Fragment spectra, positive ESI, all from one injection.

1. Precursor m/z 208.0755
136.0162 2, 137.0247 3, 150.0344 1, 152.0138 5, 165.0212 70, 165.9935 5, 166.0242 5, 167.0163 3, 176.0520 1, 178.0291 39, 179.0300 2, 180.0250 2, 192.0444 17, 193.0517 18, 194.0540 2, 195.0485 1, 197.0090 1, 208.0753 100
Ion C14H10NO+; neutral C14H9NO, RDBE 11; structure open. Observed at 5.1 min.

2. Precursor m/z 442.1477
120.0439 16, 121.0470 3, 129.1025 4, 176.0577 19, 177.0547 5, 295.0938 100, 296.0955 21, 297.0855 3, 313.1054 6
C19H19N7O6, seen as [M+H]+. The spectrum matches folic acid, c1(=O)nc(N)[nH]c2ncc(CNc3ccc(C(=O)NC(CCC(=O)O)C(=O)O)cc3)nc12 (MSI level 2). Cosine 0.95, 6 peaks. Observed at 2.4 min.

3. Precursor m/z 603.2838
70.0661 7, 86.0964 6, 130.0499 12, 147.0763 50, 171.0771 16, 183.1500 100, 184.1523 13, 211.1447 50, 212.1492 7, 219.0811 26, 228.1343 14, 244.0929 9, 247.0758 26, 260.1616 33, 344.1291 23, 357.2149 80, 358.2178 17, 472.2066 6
Likely formula C25H42N6O9S ([M+H]+, ion C25H43N6O9S+). Class: Polypeptides. (p = 0.96). Observed at 2.8 min.
Ranked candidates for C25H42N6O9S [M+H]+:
  0.07 CSCCC(NC(=O)C(N)CC(=O)O)C(=O)N1CCCC1C(=O)NC(CC(C)C)C(=O)NC(CCC(N)=O)C(=O)O (in silico)
  0.04 CCC(C)C(NC(=O)C1CCCN1C(=O)C(CCSC)NC(=O)C(N)CC(=O)O)C(=O)NC(CCC(N)=O)C(=O)O (in silico)
  0.89 other

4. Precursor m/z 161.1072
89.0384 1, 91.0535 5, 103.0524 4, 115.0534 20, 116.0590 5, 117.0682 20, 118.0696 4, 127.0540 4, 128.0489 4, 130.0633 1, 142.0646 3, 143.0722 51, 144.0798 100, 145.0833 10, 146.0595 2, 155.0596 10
Composition C10H13N2+; not identified further. Class: Indoles and derivatives. (p = 1.00). Observed at 1.3 min.

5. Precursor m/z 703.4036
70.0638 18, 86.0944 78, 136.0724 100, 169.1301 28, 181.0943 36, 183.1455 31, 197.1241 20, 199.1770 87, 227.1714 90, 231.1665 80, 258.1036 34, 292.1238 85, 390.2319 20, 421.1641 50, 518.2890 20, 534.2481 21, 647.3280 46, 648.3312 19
Formula only (level 4): C42H48F2N8, [M+H]+. Observed at 4.6 min.

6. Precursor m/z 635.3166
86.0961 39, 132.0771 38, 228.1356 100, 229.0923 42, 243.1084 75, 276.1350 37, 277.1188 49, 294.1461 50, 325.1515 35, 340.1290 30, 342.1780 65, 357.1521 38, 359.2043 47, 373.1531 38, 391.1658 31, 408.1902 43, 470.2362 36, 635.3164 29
Likely formula C28H42N8O9 ([M+H]+, ion C28H43N8O9+). Class: Carboxylic acids and derivatives. (p = 0.96). Observed at 2.7 min.
Ranked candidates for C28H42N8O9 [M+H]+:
  0.17 CCC(C)C(N)C(=O)NC(CC(N)=O)C(=O)NC(CC(N)=O)C(=O)NC(CCC(N)=O)C(=O)NC(Cc1ccccc1)C(=O)O (in silico)
  0.83 other

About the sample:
Sample origin: Mus musculus
Acquired on: impact
Method: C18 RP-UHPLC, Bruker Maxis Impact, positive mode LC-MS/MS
